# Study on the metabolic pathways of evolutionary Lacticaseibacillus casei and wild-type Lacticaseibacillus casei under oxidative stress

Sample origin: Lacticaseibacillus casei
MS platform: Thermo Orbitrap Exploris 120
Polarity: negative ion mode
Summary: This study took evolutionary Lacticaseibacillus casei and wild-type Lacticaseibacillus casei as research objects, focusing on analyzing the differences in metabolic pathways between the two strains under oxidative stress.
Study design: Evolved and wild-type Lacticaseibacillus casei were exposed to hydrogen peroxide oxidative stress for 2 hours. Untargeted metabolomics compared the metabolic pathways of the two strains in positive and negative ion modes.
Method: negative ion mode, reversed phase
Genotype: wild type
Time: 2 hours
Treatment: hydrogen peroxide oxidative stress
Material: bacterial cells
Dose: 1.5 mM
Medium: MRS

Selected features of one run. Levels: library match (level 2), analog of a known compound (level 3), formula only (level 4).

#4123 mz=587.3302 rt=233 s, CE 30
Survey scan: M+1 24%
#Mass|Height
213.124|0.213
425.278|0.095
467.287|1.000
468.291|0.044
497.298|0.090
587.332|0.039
Best ion formula, uncertain: C27H47N4O10-. Estimated probability 0.71.

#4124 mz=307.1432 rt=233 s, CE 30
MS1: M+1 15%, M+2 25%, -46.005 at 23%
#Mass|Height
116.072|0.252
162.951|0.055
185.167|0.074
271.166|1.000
Ion formula C13H24ClN2O4-; adduct and structure open. Estimated probability 1.00.

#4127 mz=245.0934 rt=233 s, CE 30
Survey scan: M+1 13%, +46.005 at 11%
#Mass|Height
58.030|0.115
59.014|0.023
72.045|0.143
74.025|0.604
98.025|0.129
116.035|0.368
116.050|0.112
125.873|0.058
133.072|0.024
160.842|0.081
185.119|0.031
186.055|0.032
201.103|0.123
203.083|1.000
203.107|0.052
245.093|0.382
[M-H]-, C13H14N2O3, CC(O)=NC(Cc1c[nH]c2ccccc12)C(=O)O, N-Acetyltryptophan [level 2]

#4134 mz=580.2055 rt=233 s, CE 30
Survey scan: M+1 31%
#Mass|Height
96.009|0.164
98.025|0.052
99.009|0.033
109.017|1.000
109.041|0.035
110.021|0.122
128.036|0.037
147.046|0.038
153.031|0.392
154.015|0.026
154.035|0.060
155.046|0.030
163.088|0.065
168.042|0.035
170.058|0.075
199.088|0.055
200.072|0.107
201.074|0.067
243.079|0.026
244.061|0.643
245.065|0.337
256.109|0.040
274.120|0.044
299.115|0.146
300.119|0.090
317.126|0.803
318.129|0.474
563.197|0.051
Ion C28H30N5O9-, likely [M-H]- of C28H31N5O9; structure open. Estimated probability 0.95.

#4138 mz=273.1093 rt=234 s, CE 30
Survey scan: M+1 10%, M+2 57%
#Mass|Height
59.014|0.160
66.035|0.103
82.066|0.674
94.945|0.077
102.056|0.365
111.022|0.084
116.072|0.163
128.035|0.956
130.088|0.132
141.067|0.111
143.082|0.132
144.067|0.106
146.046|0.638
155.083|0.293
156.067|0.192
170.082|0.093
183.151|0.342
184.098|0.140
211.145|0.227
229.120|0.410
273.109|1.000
Ion C11H17N2O6-, likely [M-H]- of C11H18N2O6; structure open. Estimated probability 0.99.
Chance of each structure for C11H18N2O6 [M-H]-: CC(C)C(NC=O)C(=O)NC(CCC(=O)O)C(=O)O (in silico) (6%) | CC(C)CC(=NO)C(=O)NC(CCC(=O)O)C(=O)O (in silico) (4%) | none of these (90%)

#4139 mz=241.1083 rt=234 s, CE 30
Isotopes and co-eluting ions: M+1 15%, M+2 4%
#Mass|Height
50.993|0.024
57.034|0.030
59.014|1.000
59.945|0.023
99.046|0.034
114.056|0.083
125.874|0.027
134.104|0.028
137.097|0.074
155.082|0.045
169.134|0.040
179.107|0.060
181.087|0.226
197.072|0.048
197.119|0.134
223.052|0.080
Ion formula C12H17O5-; adduct and structure open. Estimated probability 1.00.

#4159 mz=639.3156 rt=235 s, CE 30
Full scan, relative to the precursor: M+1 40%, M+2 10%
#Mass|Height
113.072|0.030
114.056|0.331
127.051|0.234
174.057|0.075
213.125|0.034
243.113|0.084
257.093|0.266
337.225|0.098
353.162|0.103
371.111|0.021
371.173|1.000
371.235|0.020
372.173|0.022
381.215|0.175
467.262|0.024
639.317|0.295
Ion C32H43N6O8-, likely [M-H]- of C32H44N6O8; structure open. Estimated probability 0.98.
Chance of each structure for C32H44N6O8 [M-H]-: CC(NC(=O)C1CCCN1C(=O)C(Cc1ccccc1)NC(=O)C1CCC(=O)N1)C(=O)NC(C(=O)N1CCCC1C(=O)O)C(C)C (in silico) (19%) | none of these (81%)

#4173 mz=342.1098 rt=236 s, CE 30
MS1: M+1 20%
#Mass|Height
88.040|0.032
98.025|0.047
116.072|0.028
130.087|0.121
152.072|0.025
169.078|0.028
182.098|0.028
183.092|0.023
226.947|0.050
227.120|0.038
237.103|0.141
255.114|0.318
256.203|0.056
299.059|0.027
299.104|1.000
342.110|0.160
Ion C17H16N3O5-, likely [M-H]- of C17H17N3O5; structure open. Estimated probability 0.82.

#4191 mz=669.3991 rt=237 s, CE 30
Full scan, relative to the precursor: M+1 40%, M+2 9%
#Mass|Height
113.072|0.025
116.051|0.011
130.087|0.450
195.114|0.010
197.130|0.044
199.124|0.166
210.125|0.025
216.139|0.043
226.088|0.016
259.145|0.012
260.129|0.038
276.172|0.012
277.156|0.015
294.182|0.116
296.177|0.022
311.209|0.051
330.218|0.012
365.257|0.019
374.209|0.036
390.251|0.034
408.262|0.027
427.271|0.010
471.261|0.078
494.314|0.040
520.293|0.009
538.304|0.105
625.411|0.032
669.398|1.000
Ion formula C35H53N6O7-; adduct and structure open. Estimated probability 0.98.

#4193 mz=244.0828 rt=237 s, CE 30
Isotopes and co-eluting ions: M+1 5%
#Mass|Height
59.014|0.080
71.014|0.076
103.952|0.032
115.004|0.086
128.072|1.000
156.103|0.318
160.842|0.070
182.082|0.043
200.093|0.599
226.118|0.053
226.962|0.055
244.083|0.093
Ion C10H14NO6-, likely [M-H]- of C10H15NO6; structure open. Estimated probability 0.99.
Chance of each structure for C10H15NO6 [M-H]-: O=C(O)CC(C(=O)O)N1CCCCC1C(=O)O (in silico) (17%) | none of these (83%)

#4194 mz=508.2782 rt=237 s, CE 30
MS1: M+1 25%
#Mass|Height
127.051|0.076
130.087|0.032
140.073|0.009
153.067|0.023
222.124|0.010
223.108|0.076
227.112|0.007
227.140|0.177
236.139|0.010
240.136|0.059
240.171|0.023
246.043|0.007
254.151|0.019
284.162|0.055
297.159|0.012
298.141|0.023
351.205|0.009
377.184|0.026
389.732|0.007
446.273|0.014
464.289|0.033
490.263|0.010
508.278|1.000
Ion formula C24H38N5O7-; adduct and structure open. Class: Polypeptides. Estimated probability 1.00.

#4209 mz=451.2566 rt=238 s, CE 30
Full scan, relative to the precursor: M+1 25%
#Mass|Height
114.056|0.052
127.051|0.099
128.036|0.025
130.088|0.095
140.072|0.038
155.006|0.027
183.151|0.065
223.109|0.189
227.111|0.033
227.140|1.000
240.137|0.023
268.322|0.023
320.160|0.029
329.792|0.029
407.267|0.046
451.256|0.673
Ion C22H35N4O6-, likely [M-H]- of C22H36N4O6; structure open. Estimated probability 1.00.

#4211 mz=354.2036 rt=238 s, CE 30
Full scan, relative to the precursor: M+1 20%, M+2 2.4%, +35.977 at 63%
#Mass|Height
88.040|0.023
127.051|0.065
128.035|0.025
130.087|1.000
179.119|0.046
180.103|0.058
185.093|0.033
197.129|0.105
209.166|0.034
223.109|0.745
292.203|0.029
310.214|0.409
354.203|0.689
Ion formula C17H28N3O5-; adduct and structure open. Estimated probability 1.00.

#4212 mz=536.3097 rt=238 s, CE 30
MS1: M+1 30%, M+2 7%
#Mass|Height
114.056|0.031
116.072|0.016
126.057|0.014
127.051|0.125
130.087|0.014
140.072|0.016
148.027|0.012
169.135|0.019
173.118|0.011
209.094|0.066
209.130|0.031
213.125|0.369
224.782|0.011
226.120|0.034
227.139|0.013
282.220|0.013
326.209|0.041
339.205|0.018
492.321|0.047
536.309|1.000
Ion C26H42N5O7-, likely [M-H]- of C26H43N5O7; structure open. Estimated probability 0.99.

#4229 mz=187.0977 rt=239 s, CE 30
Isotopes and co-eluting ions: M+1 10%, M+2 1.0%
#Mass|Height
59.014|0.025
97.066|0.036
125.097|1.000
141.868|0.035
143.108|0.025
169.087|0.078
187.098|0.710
Ion C9H15O4-, likely [M-H]- of C9H16O4; structure open. Estimated probability 0.89.
Chance of each structure for C9H16O4 [M-H]-: Azelaic acid, O=C(O)CCCCCCCC(=O)O (29%) | none of these (71%)

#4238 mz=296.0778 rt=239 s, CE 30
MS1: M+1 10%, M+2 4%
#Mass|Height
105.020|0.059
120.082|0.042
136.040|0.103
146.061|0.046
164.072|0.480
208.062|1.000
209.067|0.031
Ion C13H14NO7-, likely [M-H]- of C13H15NO7; structure open. Estimated probability 1.00.

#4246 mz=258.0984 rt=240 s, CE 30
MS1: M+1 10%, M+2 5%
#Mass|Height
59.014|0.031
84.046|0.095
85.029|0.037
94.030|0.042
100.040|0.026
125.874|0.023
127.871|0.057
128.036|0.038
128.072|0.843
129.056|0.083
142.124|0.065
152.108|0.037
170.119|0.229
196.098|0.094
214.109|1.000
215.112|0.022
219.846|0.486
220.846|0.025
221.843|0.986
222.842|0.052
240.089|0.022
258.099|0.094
Ion C11H16NO6-, likely [M-H]- of C11H17NO6; structure open. Estimated probability 0.98.

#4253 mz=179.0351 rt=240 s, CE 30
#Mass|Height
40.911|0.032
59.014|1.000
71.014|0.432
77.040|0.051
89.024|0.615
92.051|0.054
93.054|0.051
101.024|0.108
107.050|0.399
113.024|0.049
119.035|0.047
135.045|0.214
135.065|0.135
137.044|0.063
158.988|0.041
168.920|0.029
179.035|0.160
Ion formula C9H7O4-; adduct and structure open. Estimated probability 1.00.

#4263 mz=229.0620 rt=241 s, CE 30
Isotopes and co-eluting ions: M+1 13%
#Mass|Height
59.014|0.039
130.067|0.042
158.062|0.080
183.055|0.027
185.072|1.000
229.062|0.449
Ion C12H9N2O3-, likely [M-H]- of C12H10N2O3; structure open. Estimated probability 0.98.
Chance of each structure for C12H10N2O3 [M-H]-: O=C1NC(C(=O)O)Cc2c[nH]c3cccc1c23 (25%) | O=C1NC(C(=O)O)Cc2c1[nH]c1ccccc21 (21%) | none of these (54%)

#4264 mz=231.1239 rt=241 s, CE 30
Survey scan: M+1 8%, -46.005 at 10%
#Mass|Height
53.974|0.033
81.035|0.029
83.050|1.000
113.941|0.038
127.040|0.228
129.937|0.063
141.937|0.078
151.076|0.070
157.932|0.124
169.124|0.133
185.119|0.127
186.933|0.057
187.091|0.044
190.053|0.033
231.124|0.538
Ion formula C11H19O5-; adduct and structure open. Estimated probability 1.00.
